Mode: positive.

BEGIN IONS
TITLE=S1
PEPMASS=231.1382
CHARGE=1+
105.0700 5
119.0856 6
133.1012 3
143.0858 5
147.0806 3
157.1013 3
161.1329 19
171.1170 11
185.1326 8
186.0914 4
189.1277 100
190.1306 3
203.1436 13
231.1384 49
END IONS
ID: Composition C15H19O2+; not identified further. It comes off at 179 s.
Peaks: 105.0700 C8H9+ (C7H10O2 lost); 119.0856 C9H11+ (C6H8O2 lost); 143.0858 C11H11+ (C4H8O2 lost); 161.1329 C12H17+ (C3H2O2 lost); 171.1170 C13H15+ (C2H4O2 lost); 185.1326 C14H17+ (CH2O2 lost); 189.1277 C13H17O+ (C2H2O lost); 203.1436 C14H19O+ (CO lost); 231.1384 precursor

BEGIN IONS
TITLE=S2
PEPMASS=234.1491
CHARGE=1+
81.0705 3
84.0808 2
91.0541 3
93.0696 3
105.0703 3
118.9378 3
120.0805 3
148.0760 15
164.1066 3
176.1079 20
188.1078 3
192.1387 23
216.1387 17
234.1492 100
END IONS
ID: Composition C14H20NO2+; not identified further. It comes off at 198 s.
Peaks: 81.0705 C6H9+ (C8H11NO2 lost); 84.0808 C5H10N+ (C9H10O2 lost); 91.0541 C7H7+ (C7H13NO2 lost); 93.0696 C7H9+ (C7H11NO2 lost); 105.0703 C8H9+ (C6H11NO2 lost); 120.0805 C8H10N+ (C6H10O2 lost); 148.0760 C9H10NO+ (C5H10O lost); 164.1066 C10H14NO+ (C4H6O lost); 176.1079 C11H14NO+ (C3H6O lost); 188.1078 C12H14NO+ (C2H6O lost); 192.1387 C12H18NO+ (C2H2O lost); 216.1387 C14H18NO+ (H2O lost); 234.1492 precursor

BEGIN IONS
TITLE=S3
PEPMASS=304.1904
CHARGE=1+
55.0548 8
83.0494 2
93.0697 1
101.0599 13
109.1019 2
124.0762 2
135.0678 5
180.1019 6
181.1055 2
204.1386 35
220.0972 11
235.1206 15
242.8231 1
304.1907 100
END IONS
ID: Composition C18H26NO3+; not identified further. It comes off at 182 s.
Peaks: 55.0548 C4H7+; 83.0494 C5H7O+; 93.0697 C7H9+; 101.0599 C5H9O2+; 109.1019 C8H13+ (C10H13NO3 lost); 124.0762 C7H10NO+ (C11H16O2 lost); 135.0678 C8H9NO+•; 180.1019 C10H14NO2+ (C8H12O lost); 204.1386 C13H18NO+ (C5H8O2 lost); 220.0972 C12H14NO3+ (C6H12 lost); 235.1206 C13H17NO3+•; 304.1907 precursor

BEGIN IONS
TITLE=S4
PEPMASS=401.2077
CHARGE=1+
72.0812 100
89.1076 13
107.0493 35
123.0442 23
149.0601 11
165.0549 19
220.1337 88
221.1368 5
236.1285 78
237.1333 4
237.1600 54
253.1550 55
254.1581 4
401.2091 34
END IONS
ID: Likely formula C22H28N2O5 ([M+H]+, ion C22H29N2O5+). Likely class: Phenols. It comes off at 179 s.
Peaks: 72.0812 C4H10N+; 89.1076 C4H13N2+; 107.0493 C7H7O+; 123.0442 C7H7O2+; 149.0601 C9H9O2+; 165.0549 C9H9O3+; 220.1337 C13H18NO2+ (C9H11NO3 lost); 236.1285 C13H18NO3+ (C9H11NO2 lost); 237.1600 C13H21N2O2+ (C9H8O3 lost); 253.1550 C13H21N2O3+ (C9H8O2 lost); 401.2091 precursor
Possible structures for C22H28N2O5 [M+H]+ (probability): O=C(CCc1ccc(O)cc1)NCCCCNC(=O)CCc1ccc(O)c(O)c1 (in silico), p=0.21; something else, p=0.79

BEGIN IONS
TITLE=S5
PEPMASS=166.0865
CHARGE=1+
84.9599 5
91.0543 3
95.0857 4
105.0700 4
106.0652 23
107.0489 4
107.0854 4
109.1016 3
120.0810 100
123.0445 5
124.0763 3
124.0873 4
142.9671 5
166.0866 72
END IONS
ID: Composition C9H12NO2+; not identified further. It comes off at 184 s.
Peaks: 106.0652 C7H8N+ (C2H4O2 lost); 120.0810 C8H10N+ (CH2O2 lost); 123.0445 C7H7O2+ (C2H5N lost); 166.0866 precursor
Possible structures for C9H8O2 [M+NH4]+ (probability): Cinnamic acid, O=C(O)C=Cc1ccccc1, p=0.23; something else, p=0.77

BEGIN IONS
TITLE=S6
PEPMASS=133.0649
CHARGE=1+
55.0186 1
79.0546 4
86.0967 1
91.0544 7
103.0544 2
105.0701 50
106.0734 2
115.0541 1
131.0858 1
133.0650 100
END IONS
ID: Composition C9H9O+; not identified further. It comes off at 193 s.
Peaks: 79.0546 C6H7+ (C3H2O lost); 91.0544 C7H7+ (C2H2O lost); 105.0701 C8H9+ (CO lost); 133.0650 precursor

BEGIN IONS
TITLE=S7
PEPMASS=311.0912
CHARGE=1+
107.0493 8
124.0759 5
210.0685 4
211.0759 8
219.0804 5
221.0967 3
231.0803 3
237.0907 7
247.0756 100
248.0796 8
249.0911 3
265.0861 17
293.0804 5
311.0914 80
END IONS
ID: Likely formula C18H14O5 ([M+H]+, ion C18H15O5+). It comes off at 192 s.
Peaks: 107.0493 C7H7O+; 211.0759 C14H11O2+ (C4H4O3 lost); 219.0804 C16H11O+ (C2H4O4 lost); 237.0907 C16H13O2+ (C2H2O3 lost); 247.0756 C17H11O2+ (CH2O2 + H2O lost); 265.0861 C17H13O3+ (CH2O2 lost); 293.0804 C18H13O4+ (H2O lost); 311.0914 precursor

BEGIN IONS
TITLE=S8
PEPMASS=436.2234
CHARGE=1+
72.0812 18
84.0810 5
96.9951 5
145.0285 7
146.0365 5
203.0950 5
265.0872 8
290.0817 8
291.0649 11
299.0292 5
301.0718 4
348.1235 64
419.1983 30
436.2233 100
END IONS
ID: Likely formula C25H29N3O4 ([M+H]+, ion C25H30N3O4+). It comes off at 183 s.
Peaks: 72.0812 C4H10N+; 84.0810 C5H10N+; 145.0285 C9H5O2+; 265.0872 C17H13O3+ (C8H17N3O lost); 290.0817 C18H12NO3+ (C7H18N2O lost); 291.0649 C18H11O4+ (C7H19N3 lost); 348.1235 C21H18NO4+ (C4H12N2 lost); 419.1983 C25H27N2O4+ (NH3 lost); 436.2233 precursor
Possible structures for C25H29N3O4 [M+H]+ (probability): Cadabicine, O=C1C=Cc2ccc(O)c(c2)Oc2ccc(cc2)C=CC(=O)NCCCNCCCCN1, p=0.22; O=C1C=Cc2ccc(cc2)Oc2cc(ccc2O)C=CC(=O)NCCCNCCCCN1 (in silico), p=0.06; something else, p=0.72

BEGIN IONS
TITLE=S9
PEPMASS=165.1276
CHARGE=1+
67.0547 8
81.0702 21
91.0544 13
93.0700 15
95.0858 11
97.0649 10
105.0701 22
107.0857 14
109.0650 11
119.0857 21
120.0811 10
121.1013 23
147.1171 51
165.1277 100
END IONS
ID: Formula only (level 4): ion C11H17O+; adduct uncertain. It comes off at 201 s.
Peaks: 67.0547 C5H7+ (C6H10O lost); 81.0702 C6H9+ (C5H8O lost); 91.0544 C7H7+ (C4H10O lost); 93.0700 C7H9+ (C4H8O lost); 95.0858 C7H11+ (C4H6O lost); 97.0649 C6H9O+ (C5H8 lost); 105.0701 C8H9+ (C3H8O lost); 107.0857 C8H11+ (C3H6O lost); 109.0650 C7H9O+ (C4H8 lost); 119.0857 C9H11+ (C2H6O lost); 121.1013 C9H13+ (C2H4O lost); 147.1171 C11H15+ (H2O lost); 165.1277 precursor

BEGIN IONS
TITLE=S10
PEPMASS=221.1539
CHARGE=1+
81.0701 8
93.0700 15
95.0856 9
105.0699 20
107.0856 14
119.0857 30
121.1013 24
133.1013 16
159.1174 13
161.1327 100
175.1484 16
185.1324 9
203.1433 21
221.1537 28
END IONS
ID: Likely formula C14H20O2 ([M+H]+, ion C14H21O2+). It comes off at 178 s.
Peaks: 81.0701 C6H9+ (C8H12O2 lost); 93.0700 C7H9+ (C7H12O2 lost); 95.0856 C7H11+ (C7H10O2 lost); 105.0699 C8H9+ (C6H12O2 lost); 107.0856 C8H11+ (C6H10O2 lost); 119.0857 C9H11+ (C5H10O2 lost); 121.1013 C9H13+ (C5H8O2 lost); 133.1013 C10H13+ (C4H8O2 lost); 159.1174 C12H15+ (C2H6O2 lost); 161.1327 C12H17+ (C2H4O2 lost); 175.1484 C13H19+ (CH2O2 lost); 185.1324 C14H17+ (2 H2O lost); 203.1433 C14H19O+ (H2O lost); 221.1537 precursor

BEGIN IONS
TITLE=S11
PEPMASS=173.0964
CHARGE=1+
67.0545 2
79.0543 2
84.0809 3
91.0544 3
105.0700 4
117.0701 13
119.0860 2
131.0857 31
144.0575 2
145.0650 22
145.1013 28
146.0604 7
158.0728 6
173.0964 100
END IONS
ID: Composition C12H13O+; not identified further. It comes off at 193 s.
Peaks: 67.0545 C5H7+ (C7H6O lost); 79.0543 C6H7+ (C6H6O lost); 91.0544 C7H7+ (C5H6O lost); 105.0700 C8H9+ (C4H4O lost); 117.0701 C9H9+ (C3H4O lost); 119.0860 C9H11+ (C3H2O lost); 131.0857 C10H11+ (C2H2O lost); 145.0650 C10H9O+ (C2H4 lost); 145.1013 C11H13+ (CO lost); 158.0728 C11H10O+•; 173.0964 precursor

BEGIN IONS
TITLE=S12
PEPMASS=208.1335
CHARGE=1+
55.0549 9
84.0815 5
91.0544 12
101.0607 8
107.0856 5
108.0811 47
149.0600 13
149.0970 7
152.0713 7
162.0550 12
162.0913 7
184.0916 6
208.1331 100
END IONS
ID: Composition C12H18NO2+; not identified further. It comes off at 187 s.
Peaks: 55.0549 C4H7+ (C8H11NO2 lost); 84.0815 C5H10N+ (C7H8O2 lost); 91.0544 C7H7+ (C5H11NO2 lost); 101.0607 C5H9O2+ (C7H9N lost); 107.0856 C8H11+ (C4H7NO2 lost); 108.0811 C7H10N+ (C5H8O2 lost); 149.0600 C9H9O2+ (C3H9N lost); 149.0970 C10H13O+ (C2H5NO lost); 152.0713 C8H10NO2+ (C4H8 lost); 162.0913 C10H12NO+ (C2H6O lost); 208.1331 precursor

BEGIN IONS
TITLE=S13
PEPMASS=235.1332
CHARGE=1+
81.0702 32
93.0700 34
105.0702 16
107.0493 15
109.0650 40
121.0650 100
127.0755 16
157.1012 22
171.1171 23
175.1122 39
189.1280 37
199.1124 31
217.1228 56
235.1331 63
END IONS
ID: Composition C14H19O3+; not identified further. It comes off at 194 s.
Peaks: 81.0702 C6H9+ (C8H10O3 lost); 93.0700 C7H9+ (C7H10O3 lost); 105.0702 C8H9+ (C6H10O3 lost); 107.0493 C7H7O+ (C7H12O2 lost); 109.0650 C7H9O+ (C7H10O2 lost); 121.0650 C8H9O+ (C6H10O2 lost); 127.0755 C7H11O2+ (C7H8O lost); 157.1012 C12H13+ (C2H6O3 lost); 171.1171 C13H15+ (CH2O2 + H2O lost); 175.1122 C12H15O+ (C2H4O2 lost); 189.1280 C13H17O+ (CH2O2 lost); 199.1124 C14H15O+ (2 H2O lost); 217.1228 C14H17O2+ (H2O lost); 235.1331 precursor

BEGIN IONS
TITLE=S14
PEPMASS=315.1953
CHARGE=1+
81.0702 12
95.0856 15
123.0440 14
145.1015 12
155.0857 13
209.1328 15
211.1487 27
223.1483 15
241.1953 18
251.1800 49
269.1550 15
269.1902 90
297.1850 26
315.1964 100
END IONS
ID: Composition C20H27O3+; not identified further. Likely class: Prenol lipids. It comes off at 192 s.
Peaks: 81.0702 C6H9+; 95.0856 C7H11+; 123.0440 C7H7O2+ (C13H20O lost); 145.1015 C11H13+ (C9H14O3 lost); 155.0857 C12H11+ (C8H16O3 lost); 209.1328 C16H17+ (C4H10O3 lost); 211.1487 C16H19+ (C4H8O3 lost); 223.1483 C17H19+ (C3H8O3 lost); 241.1953 C18H25+ (C2H2O3 lost); 251.1800 C19H23+ (CH2O2 + H2O lost); 269.1550 C18H21O2+ (C2H6O lost); 269.1902 C19H25O+ (CH2O2 lost); 297.1850 C20H25O2+ (H2O lost); 315.1964 precursor

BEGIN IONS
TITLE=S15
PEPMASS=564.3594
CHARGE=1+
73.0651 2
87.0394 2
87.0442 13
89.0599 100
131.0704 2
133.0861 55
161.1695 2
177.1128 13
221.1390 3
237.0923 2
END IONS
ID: C24H50O13, [M+NH4]+: dodecaethylene glycol or an isomer (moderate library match). OCCOCCOCCOCCOCCOCCOCCOCCOCCOCCOCCOCCO. (Organic oxygen compounds > Organooxygen compounds). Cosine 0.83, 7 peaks. It comes off at 178 s.
Peaks: 73.0651 C4H9O+; 87.0442 C4H7O2+; 89.0599 C4H9O2+; 131.0704 C6H11O3+; 133.0861 C6H13O3+; 177.1128 C8H17O4+; 221.1390 C10H21O5+

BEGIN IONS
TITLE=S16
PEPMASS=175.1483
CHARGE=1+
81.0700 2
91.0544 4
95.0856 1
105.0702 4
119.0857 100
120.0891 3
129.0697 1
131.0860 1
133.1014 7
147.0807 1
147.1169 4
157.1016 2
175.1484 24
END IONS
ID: Composition C13H19+; not identified further. It comes off at 179 s.
Peaks: 91.0544 C7H7+ (C6H12 lost); 105.0702 C8H9+ (C5H10 lost); 119.0857 C9H11+ (C4H8 lost); 133.1014 C10H13+ (C3H6 lost); 175.1484 precursor

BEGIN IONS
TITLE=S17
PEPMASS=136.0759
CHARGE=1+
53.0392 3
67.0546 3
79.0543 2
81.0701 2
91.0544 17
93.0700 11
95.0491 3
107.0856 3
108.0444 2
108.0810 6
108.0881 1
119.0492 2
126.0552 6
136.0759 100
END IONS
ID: Composition C8H10NO+; not identified further. It comes off at 190 s.
Peaks: 53.0392 C4H5+ (C4H5NO lost); 67.0546 C5H7+ (C3H3NO lost); 79.0543 C6H7+ (C2H3NO lost); 81.0701 C6H9+ (C2HNO lost); 91.0544 C7H7+ (CH3NO lost); 93.0700 C7H9+ (HNCO lost); 95.0491 C6H7O+ (C2H3N lost); 108.0444 C6H6NO+ (C2H4 lost); 108.0810 C7H10N+ (CO lost); 119.0492 C8H7O+ (NH3 lost); 136.0759 precursor

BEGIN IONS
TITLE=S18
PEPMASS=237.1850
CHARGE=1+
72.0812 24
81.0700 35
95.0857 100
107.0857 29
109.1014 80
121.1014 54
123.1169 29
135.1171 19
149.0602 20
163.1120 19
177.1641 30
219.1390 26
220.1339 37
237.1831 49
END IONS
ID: Composition C15H25O2+; not identified further. It comes off at 189 s.
Peaks: 81.0700 C6H9+ (C9H16O2 lost); 95.0857 C7H11+ (C8H14O2 lost); 107.0857 C8H11+ (C7H14O2 lost); 109.1014 C8H13+ (C7H12O2 lost); 121.1014 C9H13+ (C6H12O2 lost); 123.1169 C9H15+ (C6H10O2 lost); 135.1171 C10H15+ (C5H10O2 lost); 163.1120 C11H15O+ (C4H10O lost); 177.1641 C13H21+ (C2H4O2 lost); 237.1831 precursor

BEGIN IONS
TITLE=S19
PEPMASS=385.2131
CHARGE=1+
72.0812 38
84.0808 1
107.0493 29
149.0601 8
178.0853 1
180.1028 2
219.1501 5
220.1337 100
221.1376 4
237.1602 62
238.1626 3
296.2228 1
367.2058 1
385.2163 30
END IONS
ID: Composition C22H29N2O4+; not identified further. It comes off at 195 s.
Peaks: 72.0812 C4H10N+; 107.0493 C7H7O+; 149.0601 C9H9O2+; 219.1501 C13H19N2O+ (C9H10O3 lost); 220.1337 C13H18NO2+ (C9H11NO2 lost); 237.1602 C13H21N2O2+ (C9H8O2 lost); 385.2163 precursor

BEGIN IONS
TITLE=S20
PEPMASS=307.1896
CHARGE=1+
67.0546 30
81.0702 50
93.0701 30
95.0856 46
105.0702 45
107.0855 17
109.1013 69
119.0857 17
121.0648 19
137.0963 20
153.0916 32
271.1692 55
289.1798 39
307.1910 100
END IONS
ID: The ion is best explained as C18H27O4+. It comes off at 197 s.
Peaks: 67.0546 C5H7+; 81.0702 C6H9+; 93.0701 C7H9+; 95.0856 C7H11+; 105.0702 C8H9+; 107.0855 C8H11+; 109.1013 C8H13+ (C10H14O4 lost); 119.0857 C9H11+ (C9H16O4 lost); 121.0648 C8H9O+ (C10H18O3 lost); 137.0963 C9H13O+ (C9H14O3 lost); 153.0916 C9H13O2+ (C9H14O2 lost); 271.1692 C18H23O2+ (2 H2O lost); 289.1798 C18H25O3+ (H2O lost); 307.1910 precursor

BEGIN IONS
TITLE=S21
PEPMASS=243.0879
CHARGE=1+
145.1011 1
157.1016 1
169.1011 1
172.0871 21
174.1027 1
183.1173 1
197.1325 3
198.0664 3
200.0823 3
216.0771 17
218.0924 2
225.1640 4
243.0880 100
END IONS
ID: Best structure, with high confidence: lumichrome, Cc1cc2nc3[nH]c(=O)[nH]c(=O)c3nc2cc1C (C12H10N4O2, [M+H]+). Likely class: Pteridines and derivatives. It comes off at 194 s.
Peaks: 172.0871 C10H10N3+ (C2HNO2 lost); 198.0664 C11H8N3O+ (CH3NO lost); 200.0823 C11H10N3O+ (HNCO lost); 216.0771 C11H10N3O2+ (HCN lost); 243.0880 precursor
Possible structures for C12H10N4O2 [M+H]+ (probability): lumichrome, Cc1cc2nc3[nH]c(=O)[nH]c(=O)c3nc2cc1C, p=0.93; something else, p=0.07

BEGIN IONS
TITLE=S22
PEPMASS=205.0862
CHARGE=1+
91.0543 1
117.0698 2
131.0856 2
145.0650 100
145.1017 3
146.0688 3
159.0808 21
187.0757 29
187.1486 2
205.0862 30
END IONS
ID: Composition C12H13O3+; not identified further. It comes off at 196 s.
Peaks: 145.0650 C10H9O+ (C2H4O2 lost); 159.0808 C11H11O+ (CH2O2 lost); 187.0757 C12H11O2+ (H2O lost); 205.0862 precursor

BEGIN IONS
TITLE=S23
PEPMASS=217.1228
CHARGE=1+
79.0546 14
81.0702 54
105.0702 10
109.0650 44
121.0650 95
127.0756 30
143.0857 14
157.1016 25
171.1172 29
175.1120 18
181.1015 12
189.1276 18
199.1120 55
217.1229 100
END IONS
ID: Composition C14H17O2+; not identified further. It comes off at 194 s.
Peaks: 79.0546 C6H7+ (C8H10O2 lost); 81.0702 C6H9+ (C8H8O2 lost); 105.0702 C8H9+ (C6H8O2 lost); 109.0650 C7H9O+ (C7H8O lost); 121.0650 C8H9O+ (C6H8O lost); 127.0756 C7H11O2+ (C7H6 lost); 143.0857 C11H11+ (C3H6O2 lost); 157.1016 C12H13+ (C2H4O2 lost); 171.1172 C13H15+ (CH2O2 lost); 175.1120 C12H15O+ (C2H2O lost); 181.1015 C14H13+ (2 H2O lost); 189.1276 C13H17O+ (CO lost); 199.1120 C14H15O+ (H2O lost); 217.1229 precursor

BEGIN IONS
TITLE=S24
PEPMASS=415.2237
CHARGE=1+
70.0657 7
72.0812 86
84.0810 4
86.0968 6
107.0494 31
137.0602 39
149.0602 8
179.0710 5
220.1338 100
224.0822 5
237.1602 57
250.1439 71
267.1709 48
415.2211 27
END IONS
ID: Likely formula C23H30N2O5 ([M+H]+, ion C23H31N2O5+). Likely class: Phenols. It comes off at 199 s.
Peaks: 70.0657 C4H8N+; 72.0812 C4H10N+; 84.0810 C5H10N+; 86.0968 C5H12N+; 107.0494 C7H7O+; 137.0602 C8H9O2+; 149.0602 C9H9O2+; 179.0710 C10H11O3+; 220.1338 C13H18NO2+ (C10H13NO3 lost); 237.1602 C13H21N2O2+ (C10H10O3 lost); 250.1439 C14H20NO3+ (C9H11NO2 lost); 267.1709 C14H23N2O3+ (C9H8O2 lost); 415.2211 precursor
Possible structures for C23H30N2O5 [M+H]+ (probability): COc1cc(CCC(=O)NCCCCNC(=O)CCc2ccc(O)cc2)ccc1O (in silico), p=0.21; something else, p=0.79

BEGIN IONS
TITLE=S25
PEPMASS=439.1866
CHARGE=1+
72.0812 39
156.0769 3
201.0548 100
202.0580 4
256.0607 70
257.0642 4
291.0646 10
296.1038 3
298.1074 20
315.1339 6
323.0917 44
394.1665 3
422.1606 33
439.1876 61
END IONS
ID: Best ion formula, uncertain: C24H27N2O6+. It comes off at 178 s.
Peaks: 72.0812 C4H10N+; 201.0548 C12H9O3+; 256.0607 C14H10NO4+ (C10H17NO2 lost); 291.0646 C18H11O4+ (C6H16N2O2 lost); 298.1074 C17H16NO4+ (C7H11NO2 lost); 315.1339 C17H19N2O4+ (C7H8O2 lost); 323.0917 C19H15O5+ (C5H12N2O lost); 422.1606 C24H24NO6+ (NH3 lost); 439.1876 precursor

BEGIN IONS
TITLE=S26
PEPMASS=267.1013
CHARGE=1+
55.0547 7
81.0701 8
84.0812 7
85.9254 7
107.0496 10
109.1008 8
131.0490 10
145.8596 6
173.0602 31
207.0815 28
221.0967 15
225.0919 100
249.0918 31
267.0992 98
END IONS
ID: Unknown. It comes off at 198 s.

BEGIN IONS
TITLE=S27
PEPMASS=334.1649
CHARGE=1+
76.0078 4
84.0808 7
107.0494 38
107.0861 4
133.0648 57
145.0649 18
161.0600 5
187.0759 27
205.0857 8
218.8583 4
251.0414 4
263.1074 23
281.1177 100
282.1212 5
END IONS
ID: Likely formula C18H20O5 ([M+NH4]+, ion C18H24NO5+). It comes off at 196 s.
Peaks: 107.0494 C7H7O+; 107.0861 C8H11+; 133.0648 C9H9O+; 145.0649 C10H9O+ (C8H15NO4 lost); 161.0600 C10H9O2+ (C8H15NO3 lost); 187.0759 C12H11O2+ (C6H13NO3 lost); 205.0857 C12H13O3+ (C6H11NO2 lost); 263.1074 C18H15O2+ (H9NO3 lost); 281.1177 C18H17O3+ (2 H2O + NH3 lost)

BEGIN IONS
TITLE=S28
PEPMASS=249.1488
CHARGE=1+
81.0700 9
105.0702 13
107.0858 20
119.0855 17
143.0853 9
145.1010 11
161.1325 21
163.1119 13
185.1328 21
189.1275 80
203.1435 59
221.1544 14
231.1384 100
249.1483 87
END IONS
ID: Composition C15H21O3+; not identified further. Likely class: Prenol lipids. It comes off at 178 s.
Peaks: 81.0700 C6H9+ (C9H12O3 lost); 105.0702 C8H9+ (C7H12O3 lost); 107.0858 C8H11+ (C7H10O3 lost); 119.0855 C9H11+ (C6H10O3 lost); 143.0853 C11H11+ (C4H10O3 lost); 145.1010 C11H13+ (C4H8O3 lost); 161.1325 C12H17+ (C3H4O3 lost); 163.1119 C11H15O+ (C4H6O2 lost); 185.1328 C14H17+ (CH2O2 + H2O lost); 189.1275 C13H17O+ (C2H4O2 lost); 203.1435 C14H19O+ (CH2O2 lost); 221.1544 C14H21O2+ (CO lost); 231.1384 C15H19O2+ (H2O lost); 249.1483 precursor

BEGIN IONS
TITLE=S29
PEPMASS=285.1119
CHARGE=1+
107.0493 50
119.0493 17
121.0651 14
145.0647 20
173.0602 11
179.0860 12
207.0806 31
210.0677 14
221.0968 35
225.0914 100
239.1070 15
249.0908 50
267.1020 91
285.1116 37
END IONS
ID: Likely formula C17H16O4 ([M+H]+, ion C17H17O4+). It comes off at 196 s.
Peaks: 107.0493 C7H7O+ (C10H10O3 lost); 119.0493 C8H7O+ (C9H10O3 lost); 121.0651 C8H9O+ (C9H8O3 lost); 145.0647 C10H9O+ (C7H8O3 lost); 173.0602 C11H9O2+ (C6H8O2 lost); 179.0860 C14H11+ (C3H6O4 lost); 207.0806 C15H11O+ (C2H6O3 lost); 210.0677 C14H10O2+•; 221.0968 C16H13O+ (CH2O2 + H2O lost); 225.0914 C15H13O2+ (C2H4O2 lost); 239.1070 C16H15O2+ (CH2O2 lost); 249.0908 C17H13O2+ (2 H2O lost); 267.1020 C17H15O3+ (H2O lost); 285.1116 precursor

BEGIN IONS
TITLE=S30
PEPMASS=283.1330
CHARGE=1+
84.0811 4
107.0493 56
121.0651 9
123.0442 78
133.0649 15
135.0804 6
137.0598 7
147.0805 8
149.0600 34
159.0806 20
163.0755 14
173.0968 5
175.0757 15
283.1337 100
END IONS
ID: Composition C18H19O3+; not identified further. It comes off at 186 s.
Peaks: 107.0493 C7H7O+ (C11H12O2 lost); 121.0651 C8H9O+ (C10H10O2 lost); 123.0442 C7H7O2+ (C11H12O lost); 133.0649 C9H9O+ (C9H10O2 lost); 135.0804 C9H11O+ (C9H8O2 lost); 137.0598 C8H9O2+ (C10H10O lost); 147.0805 C10H11O+ (C8H8O2 lost); 149.0600 C9H9O2+ (C9H10O lost); 159.0806 C11H11O+ (C7H8O2 lost); 163.0755 C10H11O2+ (C8H8O lost); 173.0968 C12H13O+ (C6H6O2 lost); 175.0757 C11H11O2+ (C7H8O lost); 283.1337 precursor

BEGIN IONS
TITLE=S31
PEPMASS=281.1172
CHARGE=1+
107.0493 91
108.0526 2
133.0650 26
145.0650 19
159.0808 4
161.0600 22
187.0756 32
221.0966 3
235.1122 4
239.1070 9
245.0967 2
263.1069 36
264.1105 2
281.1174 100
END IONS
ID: Composition C18H17O3+; not identified further. It comes off at 195 s.
Peaks: 107.0493 C7H7O+ (C11H10O2 lost); 133.0650 C9H9O+ (C9H8O2 lost); 145.0650 C10H9O+ (C8H8O2 lost); 159.0808 C11H11O+ (C7H6O2 lost); 161.0600 C10H9O2+ (C8H8O lost); 187.0756 C12H11O2+ (C6H6O lost); 235.1122 C17H15O+ (CH2O2 lost); 239.1070 C16H15O2+ (C2H2O lost); 263.1069 C18H15O2+ (H2O lost); 281.1174 precursor

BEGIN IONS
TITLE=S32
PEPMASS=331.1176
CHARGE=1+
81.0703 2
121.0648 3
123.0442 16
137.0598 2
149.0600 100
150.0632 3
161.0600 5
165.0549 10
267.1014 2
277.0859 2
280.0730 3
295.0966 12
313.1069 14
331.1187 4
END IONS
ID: Likely formula C18H18O6 ([M+H]+, ion C18H19O6+). Likely class: Furanoid lignans. It comes off at 181 s.
Peaks: 123.0442 C7H7O2+; 149.0600 C9H9O2+ (C9H10O4 lost); 161.0600 C10H9O2+ (C8H10O4 lost); 165.0549 C9H9O3+ (C9H10O3 lost); 295.0966 C18H15O4+ (2 H2O lost); 313.1069 C18H17O5+ (H2O lost); 331.1187 precursor
Possible structures for C18H18O6 [M+H]+ (probability): 3,4-bis[(3,4-dihydroxyphenyl)methyl]oxolan-2-one, O=C1OCC(Cc2ccc(O)c(O)c2)C1Cc1ccc(O)c(O)c1, p=0.13; O=C1OCC(Cc2cc(O)cc(O)c2)C1Cc1cc(O)cc(O)c1 (in silico), p=0.06; something else, p=0.81

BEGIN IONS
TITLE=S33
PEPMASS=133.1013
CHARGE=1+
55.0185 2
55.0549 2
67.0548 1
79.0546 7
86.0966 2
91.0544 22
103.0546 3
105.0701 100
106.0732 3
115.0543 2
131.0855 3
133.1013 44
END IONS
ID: Composition C10H13+; not identified further. Possibly formed in the source. It comes off at 192 s.
Peaks: 79.0546 C6H7+ (C4H6 lost); 91.0544 C7H7+ (C3H6 lost); 105.0701 C8H9+ (C2H4 lost); 133.1013 precursor

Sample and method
Sample origin: Mus musculus
MS platform: Q Exactive
Study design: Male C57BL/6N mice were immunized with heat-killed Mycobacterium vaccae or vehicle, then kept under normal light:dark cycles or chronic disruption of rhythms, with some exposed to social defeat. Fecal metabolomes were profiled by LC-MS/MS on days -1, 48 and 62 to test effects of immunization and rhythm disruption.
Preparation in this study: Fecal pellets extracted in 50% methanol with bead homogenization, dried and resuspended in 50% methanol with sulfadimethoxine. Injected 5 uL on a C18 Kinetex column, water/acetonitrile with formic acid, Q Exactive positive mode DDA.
Social defeat: SHC
Treatment: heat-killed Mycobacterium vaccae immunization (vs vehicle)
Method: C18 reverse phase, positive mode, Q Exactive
Material: feces
Strain: C57BL/6N
Latitude and longitude as deposited: 40.10 N, 107.25 W
Time: day 62
Setting: chronic disruption of rhythms
Project: ONR Primary - Stool
